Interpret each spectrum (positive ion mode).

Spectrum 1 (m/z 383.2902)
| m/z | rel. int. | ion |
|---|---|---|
| 67.0541 | 4 |  |
| 69.0445 | 6 |  |
| 69.0700 | 3 |  |
| 70.0648 | 4 |  |
| 81.0699 | 5 | C6H9+ |
| 83.0603 | 15 | C4H7N2+ |
| 84.0442 | 36 | C4H6NO+ |
| 95.0853 | 7 | C7H11+ |
| 97.1007 | 2 | C7H13+ |
| 101.0708 | 5 | C4H9N2O+ |
| 109.1013 | 3 | C8H13+ |
| 121.1017 | 3 | C9H13+ |
| 129.0658 | 36 | C5H9N2O2+ |
| 130.0498 | 100 | C5H8NO3+ |
| 135.1174 | 3 | C10H15+ |
| 147.0766 | 30 | C5H11N2O3+ |
| 219.2120 | 3 |  |
| 237.2225 | 3 |  |
| 254.2486 | 4 |  |
Call: C21H38N2O4, seen as [M+H]+: FA 16:1 amide of glutamine. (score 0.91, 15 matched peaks). Elutes at 604 s.

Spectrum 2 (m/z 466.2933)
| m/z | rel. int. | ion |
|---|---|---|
| 67.0538 | 3 |  |
| 69.0696 | 5 | C5H9+ |
| 81.0694 | 5 | C6H9+ |
| 83.0852 | 5 | C6H11+ |
| 89.0591 | 5 | C4H9O2+ |
| 95.0851 | 8 | C7H11+ |
| 97.1007 | 4 |  |
| 98.9840 | 2 |  |
| 107.0851 | 3 |  |
| 109.1008 | 4 | C8H13+ |
| 121.1006 | 2 |  |
| 133.0853 | 7 | C6H13O3+ |
| 155.0099 | 7 | C3H8O5P+ |
| 198.0522 | 2 |  |
| 211.2054 | 13 | C14H27O+ |
| 239.1493 | 6 |  |
| 251.2358 | 4 |  |
| 294.2794 | 10 | C19H36NO+ |
| 325.2736 | 100 | C20H37O3+ |
Call: [M+H]+ of LPE 17:1, C22H44NO7P (rule-based lipid annotation). The chain is known only by its carbons and double bonds. Elutes at 607 s.

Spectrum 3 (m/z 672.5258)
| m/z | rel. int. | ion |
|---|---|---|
| 87.0438 | 8 | C4H7O2+ |
| 89.0595 | 100 | C4H9O2+ |
| 109.1008 | 3 |  |
| 131.0704 | 3 |  |
| 133.0858 | 61 | C6H13O3+ |
| 177.1123 | 12 | C8H17O4+ |
| 197.1902 | 10 | C13H25O+ |
| 221.1382 | 4 |  |
| 265.1649 | 3 |  |
| 316.8604 | 3 |  |
| 327.2041 | 2 |  |
| 459.2811 | 28 | C20H43O11+ |
| 581.2448 | 3 |  |
| 672.5226 | 4 | C34H74NO11+ precursor |
Call: C34H74NO11+; most likely C34H70O11 as [M+NH4]+. No structure assigned. Confidence 0.92. Elutes at 592 s.
Chance of each structure for C34H70O11 [M+NH4]+: CCCCCCCCCCCCCCOCCOCCOCCOCCOCCOCCOCCOCCOCCOCCO 28%; CCCCCCCCCCCCC(C)OCCOCCOCCOCCOCCOCCOCCOCCOCCOCCO (in silico) 5%; something else 67%

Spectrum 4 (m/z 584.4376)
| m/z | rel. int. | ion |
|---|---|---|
| 81.0696 | 3 |  |
| 87.0436 | 5 | C4H7O2+ |
| 89.0593 | 100 | C4H9O2+ |
| 95.0851 | 3 |  |
| 109.1009 | 2 |  |
| 123.1167 | 2 |  |
| 131.0700 | 2 |  |
| 133.0855 | 66 | C6H13O3+ |
| 177.1120 | 14 | C8H17O4+ |
| 179.1799 | 2 |  |
| 197.1896 | 14 | C13H25O+ |
| 221.1389 | 3 |  |
| 283.1760 | 4 |  |
| 327.2010 | 5 | C14H31O8+ |
| 371.2274 | 50 | C16H35O9+ |
Call: C29H62NO10+; most likely C29H58O10 as [M+NH4]+. No structure assigned. Confidence 0.99. Elutes at 606 s.
Chance of each structure for C29H58O10 [M+NH4]+: CCCCCCCCCCCCC(=O)OCCOCCOCCOCCOCCOCCOCCOCCO (in silico) 11%; something else 89%

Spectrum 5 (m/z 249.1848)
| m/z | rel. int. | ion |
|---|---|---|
| 57.0698 | 100 | C4H9+ |
| 137.0596 | 24 | C8H9O2+ |
| 193.1222 | 77 | C12H17O2+ loss of C4H8 |
| 249.1849 | 35 | C16H25O2+ precursor |
Call: The ion is C16H25O2+. Confidence 1.00. Elutes at 599 s.

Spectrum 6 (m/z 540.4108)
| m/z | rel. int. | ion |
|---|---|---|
| 81.0693 | 2 |  |
| 87.0438 | 4 | C4H7O2+ |
| 89.0593 | 100 | C4H9O2+ |
| 133.0855 | 71 | C6H13O3+ |
| 177.1120 | 12 | C8H17O4+ |
| 179.1801 | 3 |  |
| 197.1896 | 18 | C13H25O+ |
| 221.1383 | 3 |  |
| 239.1483 | 5 | C10H23O6+ |
| 283.1746 | 7 | C12H27O7+ |
| 327.2010 | 60 | C14H31O8+ |
Call: C27H58NO9+; most likely C27H54O9 as [M+NH4]+. No structure assigned. Likely class: Carboxylic acids and derivatives. Confidence 0.96. Elutes at 598 s.
Chance of each structure for C27H54O9 [M+NH4]+: CCCCCCCCCCCCCOCCOCCOCCOCCOCCOCCOCC(=O)O 27%; CCCCCCCCCCCCCOC(=O)COCCOCCOCCOCCOCCOCCO (in silico) 3%; something else 70%

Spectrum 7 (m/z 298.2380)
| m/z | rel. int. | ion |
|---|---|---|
| 57.0696 | 9 | C4H9+ |
| 60.0442 | 100 | C2H6NO+ |
| 67.0540 | 18 | C5H7+ |
| 69.0696 | 45 | C5H9+ |
| 79.0539 | 6 | C6H7+ |
| 81.0695 | 34 | C6H9+ |
| 83.0852 | 27 | C6H11+ |
| 91.0539 | 7 | C7H7+ |
| 93.0695 | 7 | C7H9+ |
| 95.0853 | 31 | C7H11+ |
| 97.1010 | 24 | C7H13+ |
| 100.1118 | 22 | C6H14N+ |
| 105.0698 | 6 | C8H9+ |
| 107.0852 | 11 | C8H11+ |
| 109.1010 | 25 | C8H13+ |
| 111.1170 | 8 | C8H15+ |
| 119.0851 | 11 | C9H11+ |
| 121.1011 | 10 | C9H13+ |
| 123.0807 | 4 | C8H11O+ |
| 123.1168 | 9 | C9H15+ |
| 126.0904 | 4 |  |
| 133.1012 | 17 | C10H13+ |
| 135.1171 | 4 | C10H15+ |
| 137.0960 | 8 | C9H13O+ |
| 137.1325 | 4 |  |
| 147.1168 | 12 | C11H15+ |
| 151.1113 | 5 | C10H15O+ |
| 154.1223 | 9 | C9H16NO+ |
| 161.1323 | 4 | C12H17+ |
| 165.1272 | 5 | C11H17O+ |
| 172.1328 | 5 | C9H18NO2+ |
| 203.1792 | 11 | C15H23+ loss of C2H9NO3 |
| 221.1901 | 11 | C15H25O+ loss of C2H7NO2 |
| 238.2167 | 16 | C15H28NO+ loss of C2H4O2 |
| 256.2263 | 17 | C15H30NO2+ loss of C2H2O |
| 298.2383 | 31 | C17H32NO3+ precursor |
Call: The ion is C17H32NO3+. Confidence 1.00. Elutes at 590 s.

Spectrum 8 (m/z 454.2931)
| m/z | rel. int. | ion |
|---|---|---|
| 69.0695 | 3 |  |
| 81.0694 | 3 |  |
| 83.0852 | 4 | C6H11+ |
| 89.0592 | 18 | C4H9O2+ |
| 90.9761 | 3 |  |
| 95.0850 | 5 | C7H11+ |
| 97.1010 | 4 |  |
| 103.0388 | 2 |  |
| 109.1010 | 4 | C8H13+ |
| 133.0854 | 14 | C6H13O3+ |
| 155.0102 | 7 | C3H8O5P+ |
| 192.7683 | 2 |  |
| 195.1232 | 2 |  |
| 239.1485 | 13 |  |
| 282.2793 | 11 | C18H36NO+ |
| 313.2736 | 100 | C19H37O3+ |
Call: Lipid: LPE 16:0 (C21H44NO7P, [M+H]+). The spectrum gives chain length, not branching or attachment site. Elutes at 611 s.

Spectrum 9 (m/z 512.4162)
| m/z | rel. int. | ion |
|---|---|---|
| 85.0756 | 6 |  |
| 87.0436 | 2 |  |
| 89.0593 | 100 | C4H9O2+ |
| 131.0810 | 22 |  |
| 133.0855 | 65 | C6H13O3+ |
| 177.1119 | 11 | C8H17O4+ |
| 195.1227 | 2 |  |
| 221.1390 | 3 |  |
| 225.1225 | 3 |  |
| 239.1485 | 6 | C10H23O6+ |
| 283.1752 | 8 | C12H27O7+ |
| 327.2010 | 51 | C14H31O8+ |
| 336.2534 | 6 |  |
| 354.2625 | 4 |  |
Call: C26H58NO8+; most likely C26H54O8 as [M+NH4]+. No structure assigned. Confidence 0.94. Elutes at 604 s.
Chance of each structure for C26H54O8 [M+NH4]+: Dodecylheptaglycol, CCCCCCCCCCCCOCCOCCOCCOCCOCCOCCOCCO 30%; CCCCCCCCCCC(C)OCCOCCOCCOCCOCCOCCOCCO (in silico) 5%; something else 65%

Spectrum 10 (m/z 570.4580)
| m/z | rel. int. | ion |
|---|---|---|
| 87.0438 | 5 | C4H7O2+ |
| 89.0594 | 100 | C4H9O2+ |
| 133.0857 | 62 | C6H13O3+ |
| 177.1120 | 13 | C8H17O4+ |
| 221.1383 | 3 |  |
| 283.1751 | 5 | C12H27O7+ |
| 327.2007 | 5 | C14H31O8+ |
| 371.2267 | 43 | C16H35O9+ |
| 570.4594 | 2 | C29H64NO9+ precursor |
Call: C29H64NO9+; most likely C29H60O9 as [M+NH4]+. No structure assigned. Likely class: Organooxygen compounds. Confidence 0.96. Elutes at 619 s.
Chance of each structure for C29H60O9 [M+NH4]+: CCCCCCCCCCCC(C)OCCOCCOCCOCCOCCOCCOCCOCCO 26%; CCCCCCCCCCCCCOCCOCCOCCOCCOCCOCCOCCOCCO 14%; CCCCCCCCCCC(CC)OCCOCCOCCOCCOCCOCCOCCOCCO (in silico) 4%; CCCCCCC(CCCCCC)OCCOCCOCCOCCOCCOCCOCCOCCO (in silico) 3%; something else 53%

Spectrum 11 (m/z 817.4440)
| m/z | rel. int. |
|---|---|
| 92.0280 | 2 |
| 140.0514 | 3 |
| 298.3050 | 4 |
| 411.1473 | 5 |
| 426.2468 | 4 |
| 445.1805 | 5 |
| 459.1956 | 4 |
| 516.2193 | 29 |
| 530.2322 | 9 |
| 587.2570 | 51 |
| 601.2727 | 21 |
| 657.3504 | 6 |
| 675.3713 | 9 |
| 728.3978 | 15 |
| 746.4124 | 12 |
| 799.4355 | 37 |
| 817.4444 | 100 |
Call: Unknown. Elutes at 593 s.

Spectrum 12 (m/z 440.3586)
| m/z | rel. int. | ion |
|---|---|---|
| 89.0594 | 100 | C4H9O2+ |
| 133.0857 | 62 | C6H13O3+ |
| 177.1120 | 10 | C8H17O4+ |
| 195.1222 | 7 | C8H19O5+ |
| 239.1484 | 13 | C10H23O6+ |
| 283.1760 | 46 |  |
Call: C22H50NO7+; most likely C22H46O7 as [M+NH4]+. No structure assigned. Confidence 0.99. Elutes at 608 s.
Chance of each structure for C22H46O7 [M+NH4]+: CCCCCCCCC(C)OCCOCCOCCOCCOCCOCCO (in silico) 10%; CCCCCC(CCCC)OCCOCCOCCOCCOCCOCCO 8%; CCCCCCC(CCC)OCCOCCOCCOCCOCCOCCO 6%; CCCCCCCCCCOCCOCCOCCOCCOCCOCCO 4%; CCCCCCCC(CC)OCCOCCOCCOCCOCCOCCO (in silico) 4%; something else 68%

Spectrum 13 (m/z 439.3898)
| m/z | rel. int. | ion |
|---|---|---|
| 67.0541 | 7 | C5H7+ |
| 69.0697 | 18 | C5H9+ |
| 70.0650 | 28 | C4H8N+ |
| 71.0490 | 13 | C4H7O+ |
| 71.0854 | 4 | C5H11+ |
| 72.0806 | 2 |  |
| 79.0542 | 3 |  |
| 81.0697 | 13 | C6H9+ |
| 83.0854 | 20 | C6H11+ |
| 85.1010 | 3 |  |
| 89.0595 | 2 |  |
| 93.0698 | 3 | C7H9+ |
| 95.0854 | 12 | C7H11+ |
| 97.0647 | 3 |  |
| 97.1010 | 18 | C7H13+ |
| 107.0853 | 3 | C8H11+ |
| 109.1010 | 7 | C8H13+ |
| 111.0803 | 2 |  |
| 111.1167 | 6 | C8H15+ |
| 116.0705 | 21 | C5H10NO2+ |
| 121.1011 | 12 | C9H13+ |
| 123.1168 | 3 |  |
| 135.1168 | 11 | C10H15+ |
| 149.1325 | 5 | C11H17+ |
| 151.1482 | 2 |  |
| 247.2419 | 7 | C18H31+ |
| 264.2688 | 2 |  |
| 265.2528 | 16 | C18H33O+ |
| 282.2797 | 4 | C18H36NO+ |
| 334.3107 | 6 | C22H40NO+ |
| 336.3260 | 8 | C22H42NO+ |
| 380.3161 | 79 | C23H42NO3+ loss of C3H9N |
| 439.3896 | 100 | C26H51N2O3+ precursor |
Call: The ion is C26H51N2O3+. Confidence 0.99. Elutes at 591 s.

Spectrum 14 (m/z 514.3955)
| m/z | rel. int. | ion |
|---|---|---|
| 71.0854 | 15 | C5H11+ |
| 73.0647 | 4 |  |
| 85.1010 | 7 | C6H13+ |
| 87.0435 | 4 | C4H7O2+ |
| 89.0595 | 100 | C4H9O2+ |
| 90.0629 | 3 |  |
| 117.0904 | 6 | C6H13O2+ |
| 133.0858 | 41 | C6H13O3+ |
| 161.0143 | 2 |  |
| 177.1124 | 12 | C8H17O4+ |
| 215.2012 | 3 |  |
| 279.8658 | 2 |  |
| 327.2028 | 2 |  |
| 371.2290 | 8 |  |
| 497.3691 | 4 |  |
Call: C25H56NO9+; most likely C25H52O9 as [M+NH4]+. No structure assigned. Likely class: Organooxygen compounds. Confidence 0.94. Elutes at 590 s.
Chance of each structure for C25H52O9 [M+NH4]+: CCCCCCCCCOCCOCCOCCOCCOCCOCCOCCOCCO 46%; CC(C)CCCCCCOCCOCCOCCOCCOCCOCCOCCOCCO (in silico) 3%; something else 51%

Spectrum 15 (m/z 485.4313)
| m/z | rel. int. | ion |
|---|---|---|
| 70.0648 | 43 | C4H8N+ |
| 71.0489 | 16 | C4H7O+ |
| 74.0234 | 11 | C2H4NO2+ |
| 83.0850 | 4 | C6H11+ |
| 89.0593 | 8 |  |
| 112.0756 | 5 | C6H10NO+ |
| 116.0704 | 92 | C5H10NO2+ |
| 143.0599 | 4 |  |
| 158.0811 | 40 | C7H12NO3+ |
| 215.1884 | 5 |  |
| 313.2743 | 18 | C19H37O3+ |
| 408.3486 | 15 |  |
| 426.3582 | 33 | C25H48NO4+ loss of C3H9N |
| 485.4318 | 100 | C28H57N2O4+ precursor |
Call: Precursor ion composition C28H57N2O4+; no structure assigned. Elutes at 597 s.

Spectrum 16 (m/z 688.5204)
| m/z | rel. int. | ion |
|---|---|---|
| 87.0437 | 11 | C4H7O2+ |
| 89.0594 | 100 | C4H9O2+ |
| 131.0703 | 3 |  |
| 133.0858 | 61 | C6H13O3+ |
| 177.1123 | 12 | C8H17O4+ |
| 221.1393 | 3 |  |
| 309.1903 | 2 |  |
| 310.9930 | 2 |  |
| 327.2010 | 3 |  |
| 415.2538 | 3 |  |
| 459.2805 | 2 |  |
| 503.3068 | 23 | C22H47O12+ |
| 688.5270 | 4 | C34H74NO12+ precursor |
Call: C34H74NO12+; most likely C34H70O12 as [M+NH4]+. No structure assigned. Likely class: Organooxygen compounds. Confidence 0.89. Elutes at 600 s.
Chance of each structure for C34H70O12 [M+NH4]+: CCCCCCCCCCCCOCCOCCOCCOCCOCCOCCOCCOCCOCCOCCOCCO 36%; CCCCCCCCCCC(C)OCCOCCOCCOCCOCCOCCOCCOCCOCCOCCOCCO (in silico) 4%; something else 60%

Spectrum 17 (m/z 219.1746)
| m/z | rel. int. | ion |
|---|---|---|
| 55.0542 | 5 | C4H7+ |
| 57.0697 | 100 | C4H9+ |
| 67.0539 | 4 |  |
| 69.0699 | 3 |  |
| 79.0541 | 5 | C6H7+ |
| 81.0697 | 9 | C6H9+ |
| 93.0697 | 11 | C7H9+ |
| 95.0852 | 13 | C7H11+ |
| 105.0698 | 5 | C8H9+ |
| 107.0854 | 7 | C8H11+ |
| 109.1013 | 11 | C8H13+ |
| 119.0855 | 11 | C9H11+ |
| 121.1010 | 10 | C9H13+ loss of C6H10O |
| 123.0809 | 4 |  |
| 123.1168 | 8 | C9H15+ loss of C6H8O |
| 133.1010 | 6 | C10H13+ loss of C5H10O |
| 135.0804 | 5 | C9H11O+ loss of C6H12 |
| 135.1166 | 6 | C10H15+ loss of C5H8O |
| 141.9880 | 4 |  |
| 145.1017 | 5 | C11H13+ loss of C4H10O |
| 159.1149 | 4 |  |
| 163.1114 | 10 | C11H15O+ loss of C4H8 |
| 203.1426 | 10 | C14H19O+ loss of CH4 |
| 219.1748 | 49 | C15H23O+ precursor |
Call: The ion is C15H23O+. Confidence 1.00. Elutes at 616 s.

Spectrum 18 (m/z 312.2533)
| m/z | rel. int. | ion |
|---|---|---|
| 60.0441 | 100 | C2H6NO+ |
| 67.0539 | 22 | C5H7+ |
| 69.0695 | 45 | C5H9+ |
| 79.0539 | 6 | C6H7+ |
| 81.0695 | 35 | C6H9+ |
| 83.0851 | 26 | C6H11+ |
| 91.0538 | 8 | C7H7+ |
| 93.0696 | 10 | C7H9+ |
| 95.0852 | 29 | C7H11+ |
| 97.1008 | 20 | C7H13+ |
| 105.0696 | 9 | C8H9+ |
| 107.0851 | 10 | C8H11+ |
| 109.1008 | 23 | C8H13+ |
| 111.1165 | 4 | C8H15+ |
| 114.1274 | 35 | C7H16N+ |
| 119.0852 | 12 | C9H11+ |
| 121.1009 | 8 | C9H13+ |
| 123.0802 | 4 |  |
| 123.1166 | 9 | C9H15+ |
| 133.1009 | 16 | C10H13+ |
| 135.1167 | 8 | C10H15+ |
| 137.0956 | 7 | C9H13O+ |
| 137.1319 | 4 | C10H17+ |
| 147.1165 | 11 | C11H15+ |
| 149.1319 | 3 |  |
| 151.1120 | 3 |  |
| 153.1268 | 4 |  |
| 154.1223 | 12 | C9H16NO+ |
| 161.1323 | 6 | C12H17+ |
| 165.1274 | 4 |  |
| 172.1332 | 10 | C9H18NO2+ |
| 217.1950 | 10 | C16H25+ loss of C2H9NO3 |
| 235.2057 | 11 | C16H27O+ loss of C2H7NO2 |
| 252.2318 | 17 | C16H30NO+ loss of C2H4O2 |
| 270.2429 | 20 | C16H32NO2+ loss of C2H2O |
| 312.2535 | 37 | C18H34NO3+ precursor |
Call: The ion is C18H34NO3+. Confidence 0.99. Elutes at 612 s.

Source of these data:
Organism: Amycolatopsis japonicum
Mass spectrometer: Orbitrap ID-X
Preparation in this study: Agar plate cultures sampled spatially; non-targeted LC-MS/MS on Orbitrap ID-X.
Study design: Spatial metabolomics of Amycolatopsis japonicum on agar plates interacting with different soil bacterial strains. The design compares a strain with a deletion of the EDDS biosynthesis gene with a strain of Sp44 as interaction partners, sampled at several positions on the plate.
Sample: setting: agar plate
Dataset: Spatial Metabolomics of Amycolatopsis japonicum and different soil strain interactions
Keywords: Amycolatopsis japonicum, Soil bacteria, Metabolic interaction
